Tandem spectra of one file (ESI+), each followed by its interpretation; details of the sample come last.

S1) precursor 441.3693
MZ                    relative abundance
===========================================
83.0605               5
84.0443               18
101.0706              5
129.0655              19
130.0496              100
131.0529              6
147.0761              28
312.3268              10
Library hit: CCCCCCCCCCCCCCCCCCCC(=O)NC(CCC(N)=O)C(=O)O; C25H48N2O4; [M+H]+. Branching and double-bond position are not determined by this spectrum. RT = 8.7 min.
Annotated peaks: 147.0761: C5H11N2O3+; 130.0496: C5H8NO3+; 129.0655: C5H9N2O2+; 101.0706: C4H9N2O+; 84.0443: C4H6NO+; 83.0605: C4H7N2+

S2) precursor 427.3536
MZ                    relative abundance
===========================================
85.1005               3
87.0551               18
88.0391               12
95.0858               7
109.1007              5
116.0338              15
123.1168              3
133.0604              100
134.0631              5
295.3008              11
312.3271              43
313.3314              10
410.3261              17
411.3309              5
C24H46N2O4, seen as [M+H]+. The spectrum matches Asn-C20:0, CCCCCCCCCCCCCCCCCCCC(=O)NC(CC(N)=O)C(=O)O (MSI level 2). Branching and double-bond position are not determined by this spectrum. RT = 8.7 min.
Annotated peaks: 410.3261: C24H44NO4+; 133.0604: C4H9N2O3+; 123.1168: C9H15+; 116.0338: C4H6NO3+; 109.1007: C8H13+; 95.0858: C7H11+; 88.0391: C3H6NO2+; 87.0551: C3H7N2O+; 85.1005: C6H13+

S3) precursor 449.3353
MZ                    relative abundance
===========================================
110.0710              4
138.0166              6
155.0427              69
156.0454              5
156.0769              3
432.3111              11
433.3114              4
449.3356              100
Likely formula C24H46N2O4 ([M+Na]+, ion C24H46N2NaO4+). Likely class: Carboxylic acids and derivatives. Another ion of the same compound would help confirm this. (p = 0.92). RT = 8.7 min.
Annotated peaks: 449.3356: C24H46N2NaO4+ (precursor); 155.0427: C4H8N2NaO3+; 138.0166: C4H5NNaO3+

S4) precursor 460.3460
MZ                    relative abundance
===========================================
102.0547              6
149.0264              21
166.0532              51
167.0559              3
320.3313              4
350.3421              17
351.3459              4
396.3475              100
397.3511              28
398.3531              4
Level 3: related to the [M+H]+ ion of a known compound, CCCCCCCCCCCCCCCCCCCC(=O)NC(CCSC)C(=O)O, with +O (+15.9949 Da). (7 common, 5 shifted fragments) Ion C25H50NO4S+, neutral C25H49NO4S. The scaffold is a hypothesis. RT = 8.8 min.
Annotated peaks: 396.3475: C24H46NO3+; 350.3421: C23H44NO+; 320.3313: C22H42N+; 166.0532: C5H12NO3S+; 149.0264: C5H9O3S+; 102.0547: C4H8NO2+

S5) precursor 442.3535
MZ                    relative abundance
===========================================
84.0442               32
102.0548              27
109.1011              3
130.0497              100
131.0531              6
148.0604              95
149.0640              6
Level 2: C25H47NO5 | [M+H]+ | C(CCCCCCCCCCCCC)CCCCCC(=O)NC(CCC(=O)O)C(=O)O Chain, branch and double-bond positions are not determined. RT = 8.9 min.
Annotated peaks: 148.0604: C5H10NO4+; 130.0497: C5H8NO3+; 109.1011: C8H13+; 102.0548: C4H8NO2+; 84.0442: C4H6NO+

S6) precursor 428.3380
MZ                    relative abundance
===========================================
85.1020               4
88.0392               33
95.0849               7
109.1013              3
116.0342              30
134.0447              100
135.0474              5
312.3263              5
The ion is C24H46NO5+. Likely class: Carboxylic acids and derivatives. (p = 1.00). RT = 8.9 min.
Annotated peaks: 312.3263: C20H42NO+; 134.0447: C4H8NO4+; 116.0342: C4H6NO3+; 95.0849: C7H11+; 88.0392: C3H6NO2+

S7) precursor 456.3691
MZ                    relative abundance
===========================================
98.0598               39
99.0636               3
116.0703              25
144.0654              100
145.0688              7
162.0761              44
Putatively aminoadipic-acid-C20:0 (C26H49NO5, [M+H]+): CCCCCCCCCCCCCCCCCCCC(=O)NC(CCCC(=O)O)C(=O)O The spectrum does not place double bonds or branches. RT = 8.9 min.
Annotated peaks: 162.0761: C6H12NO4+; 144.0654: C6H10NO3+; 116.0703: C5H10NO2+; 98.0598: C5H8NO+

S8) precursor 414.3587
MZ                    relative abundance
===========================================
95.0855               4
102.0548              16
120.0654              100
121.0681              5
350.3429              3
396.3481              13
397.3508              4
The ion is C24H48NO4+. Likely class: Carboxylic acids and derivatives. (p = 1.00). RT = 9.0 min.
Annotated peaks: 120.0654: C4H10NO3+; 102.0548: C4H8NO2+

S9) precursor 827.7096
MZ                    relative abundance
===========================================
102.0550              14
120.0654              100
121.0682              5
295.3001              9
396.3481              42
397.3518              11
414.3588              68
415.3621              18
The ion is C48H95N2O8+. Likely class: Carboxylic acids and derivatives. (p = 0.99). RT = 9.0 min.
Annotated peaks: 414.3588: C27H46N2O+•; 396.3481: C27H44N2+•; 120.0654: C4H10NO3+; 102.0550: C4H8NO2+

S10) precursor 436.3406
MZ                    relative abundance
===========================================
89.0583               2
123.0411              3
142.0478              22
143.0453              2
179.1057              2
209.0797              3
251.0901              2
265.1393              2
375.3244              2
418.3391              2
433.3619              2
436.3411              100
Likely formula C24H47NO4 ([M+Na]+, ion C24H47NNaO4+). Likely class: Carboxylic acids and derivatives. Another ion of the same compound would help confirm this. (p = 0.93). RT = 9.0 min.
Annotated peaks: 436.3411: C24H47NNaO4+ (precursor); 179.1057: C11H15O2+; 142.0478: C4H9NNaO3+

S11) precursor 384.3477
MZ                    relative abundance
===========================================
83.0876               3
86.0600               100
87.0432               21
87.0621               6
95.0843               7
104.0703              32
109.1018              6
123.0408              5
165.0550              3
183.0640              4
Likely formula C23H45NO3 ([M+H]+, ion C23H46NO3+). Likely class: Fatty Acyls. (p = 0.99). RT = 9.0 min.
Annotated peaks: 109.1018: C8H13+; 104.0703: C4H10NO2+; 87.0432: C4H7O2+; 86.0600: C4H8NO+

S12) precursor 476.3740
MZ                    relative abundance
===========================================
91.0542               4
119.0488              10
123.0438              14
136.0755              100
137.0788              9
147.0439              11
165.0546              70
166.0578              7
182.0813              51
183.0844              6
Level 2: C29H49NO4 | [M+H]+ | CCCCCCCCCCCCCCCCCCCC(=O)NC(Cc1ccc(O)cc1)C(=O)O Branching and double-bond position are not determined by this spectrum. RT = 9.1 min.
Annotated peaks: 182.0813: C9H12NO3+; 165.0546: C9H9O3+; 147.0439: C9H7O2+; 136.0755: C8H10NO+; 119.0488: C8H7O+; 91.0542: C7H7+

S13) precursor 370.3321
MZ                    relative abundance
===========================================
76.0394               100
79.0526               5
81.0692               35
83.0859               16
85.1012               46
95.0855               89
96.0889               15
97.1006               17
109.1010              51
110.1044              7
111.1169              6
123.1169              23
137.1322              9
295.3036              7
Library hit: Gly-C20:0; C22H43NO3; [M+H]+; CCCCCCCCCCCCCCCCCCCC(=O)NCC(=O)O. Branching and double-bond position are not determined by this spectrum. RT = 9.2 min.
Annotated peaks: 137.1322: C10H17+; 123.1169: C9H15+; 111.1169: C8H15+; 109.1010: C8H13+; 97.1006: C7H13+; 95.0855: C7H11+; 85.1012: C6H13+; 83.0859: C6H11+; 81.0692: C6H9+; 76.0394: C2H6NO2+

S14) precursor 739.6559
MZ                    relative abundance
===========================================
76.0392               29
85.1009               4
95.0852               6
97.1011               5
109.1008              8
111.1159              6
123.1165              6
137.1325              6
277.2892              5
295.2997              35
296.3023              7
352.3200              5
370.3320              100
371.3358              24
The ion is C44H87N2O6+. (p = 0.98). RT = 9.2 min.
Annotated peaks: 370.3320: C22H44NO3+; 352.3200: C22H42NO2+; 295.2997: C20H39O+; 277.2892: C20H37+; 137.1325: C10H17+; 123.1165: C9H15+; 111.1159: C8H15+; 109.1008: C8H13+; 97.1011: C7H13+; 95.0852: C7H11+; 85.1009: C6H13+; 76.0392: C2H6NO2+

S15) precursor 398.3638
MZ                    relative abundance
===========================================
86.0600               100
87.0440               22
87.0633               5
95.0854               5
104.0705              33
The ion is C24H48NO3+. Likely class: Fatty Acyls. (p = 1.00). RT = 9.3 min.
Annotated peaks: 104.0705: C4H10NO2+; 95.0854: C7H11+; 87.0440: C4H7O2+; 86.0600: C4H8NO+

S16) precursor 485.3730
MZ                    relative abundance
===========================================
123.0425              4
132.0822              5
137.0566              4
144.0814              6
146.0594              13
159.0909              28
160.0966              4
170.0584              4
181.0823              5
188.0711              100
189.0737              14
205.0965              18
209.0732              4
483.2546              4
C30H48N2O3, [M+H]+, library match (level 2). SMILES C(CCCCCCC)CCCCCCCCCCC(=O)NC(Cc1c[nH]c2ccccc12)C(=O)O The spectrum does not place double bonds or branches. RT = 9.3 min.
Annotated peaks: 205.0965: C11H13N2O2+; 188.0711: C11H10NO2+; 159.0909: C10H11N2+; 146.0594: C9H8NO+; 144.0814: C10H10N+

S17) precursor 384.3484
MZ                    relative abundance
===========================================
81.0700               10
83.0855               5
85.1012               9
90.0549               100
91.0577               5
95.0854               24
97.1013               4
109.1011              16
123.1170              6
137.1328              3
The ion is C23H46NO3+. Likely class: Carboxylic acids and derivatives. (p = 1.00). RT = 9.4 min.
Annotated peaks: 123.1170: C9H15+; 109.1011: C8H13+; 95.0854: C7H11+; 90.0549: C3H8NO2+; 85.1012: C6H13+; 83.0855: C6H11+; 81.0700: C6H9+

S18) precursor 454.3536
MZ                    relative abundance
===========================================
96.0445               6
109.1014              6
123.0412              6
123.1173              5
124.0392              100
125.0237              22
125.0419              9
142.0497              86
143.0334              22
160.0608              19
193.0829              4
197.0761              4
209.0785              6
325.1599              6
The ion is C26H48NO5+. (p = 0.96). RT = 9.5 min.
Annotated peaks: 160.0608: C6H10NO4+; 143.0334: C6H7O4+; 142.0497: C6H8NO3+; 125.0237: C6H5O3+; 124.0392: C6H6NO2+; 123.1173: C9H15+; 109.1014: C8H13+; 96.0445: C5H6NO+

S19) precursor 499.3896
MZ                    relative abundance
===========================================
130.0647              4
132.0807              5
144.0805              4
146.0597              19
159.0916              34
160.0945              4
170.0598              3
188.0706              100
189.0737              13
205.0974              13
[M+H]+ of C31H50N2O3; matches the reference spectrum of CCCCCCCCCCCCCCCCCCCC(=O)NC(Cc1c[nH]c2ccccc12)C(=O)O. The spectrum does not place double bonds or branches. RT = 9.5 min.
Annotated peaks: 205.0974: C11H13N2O2+; 188.0706: C11H10NO2+; 170.0598: C11H8NO+; 159.0916: C10H11N2+; 146.0597: C9H8NO+; 144.0805: C10H10N+; 132.0807: C9H10N+; 130.0647: C9H8N+

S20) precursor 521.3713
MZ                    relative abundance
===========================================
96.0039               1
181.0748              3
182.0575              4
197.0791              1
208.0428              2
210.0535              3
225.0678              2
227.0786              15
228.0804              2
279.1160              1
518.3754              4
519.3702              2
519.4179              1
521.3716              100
Likely formula C31H50N2O3 ([M+Na]+, ion C31H50N2NaO3+). Likely class: Carboxylic acids and derivatives. Another ion of the same compound would help confirm this. (p = 0.93). RT = 9.5 min.
Annotated peaks: 521.3716: C31H50N2NaO3+ (precursor); 227.0786: C11H12N2NaO2+; 182.0575: C10H9NNaO+; 181.0748: C12H9N2+

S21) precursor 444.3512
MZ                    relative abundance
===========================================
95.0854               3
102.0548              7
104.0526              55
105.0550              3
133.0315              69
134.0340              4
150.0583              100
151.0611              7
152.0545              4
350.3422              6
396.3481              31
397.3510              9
C25H49NO3S, [M+H]+, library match (level 2). SMILES CCCCCCCCCCCCCCCCCCCC(=O)NC(CCSC)C(=O)O Chain isomers are possible. RT = 9.6 min.
Annotated peaks: 350.3422: C23H44NO+; 150.0583: C5H12NO2S+; 133.0315: C5H9O2S+; 104.0526: C4H10NS+; 102.0548: C4H8NO2+; 95.0854: C7H11+

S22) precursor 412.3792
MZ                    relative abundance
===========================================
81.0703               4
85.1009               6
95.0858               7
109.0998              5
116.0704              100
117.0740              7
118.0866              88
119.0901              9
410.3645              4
The ion is C25H50NO3+. Likely class: Carboxylic acids and derivatives. (p = 1.00). RT = 9.6 min.
Annotated peaks: 118.0866: C5H12NO2+; 116.0704: C5H10NO2+; 95.0858: C7H11+; 85.1009: C6H13+

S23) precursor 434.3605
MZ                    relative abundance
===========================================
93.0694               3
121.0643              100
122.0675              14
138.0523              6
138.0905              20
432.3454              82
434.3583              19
Likely formula C25H49NO3 ([M+Na]+, ion C25H49NNaO3+). Likely class: Carboxylic acids and derivatives. Another ion of the same compound would help confirm this. (p = 0.91). RT = 9.7 min.
Annotated peaks: 434.3583: C25H49NNaO3+ (precursor); 138.0905: C8H12NO+; 138.0523: C5H9NNaO2+; 121.0643: C8H9O+

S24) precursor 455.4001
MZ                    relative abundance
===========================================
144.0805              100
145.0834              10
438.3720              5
C30H50N2O, seen as [M+H]+. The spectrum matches tryptamine-C20:0, CCCCCCCCCCCCCCCCCCCC(=O)NCCc1c[nH]c2ccccc12 (MSI level 2). Branching and double-bond position are not determined by this spectrum. Class: Organoheterocyclic compounds / Indoles and derivatives. RT = 10.1 min.
Annotated peaks: 438.3720: C30H48NO+; 144.0805: C10H10N+

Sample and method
Mass spectrometer: maXis
Preparation in this study: Fatty acids chemically coupled to amines; crude mixtures analysed by LC-MS/MS on a Bruker maXis Q-ToF in positive mode, Kinetex polar C18 column, water/acetonitrile with 0.1% formic acid gradient.
Method: LC-MS/MS positive mode, maXis Q-ToF
Run type: standard
Material: synthetic N-acyl amide mixture from C20:0 fatty acid
Data set: Synthetic mixtures of acyl amides
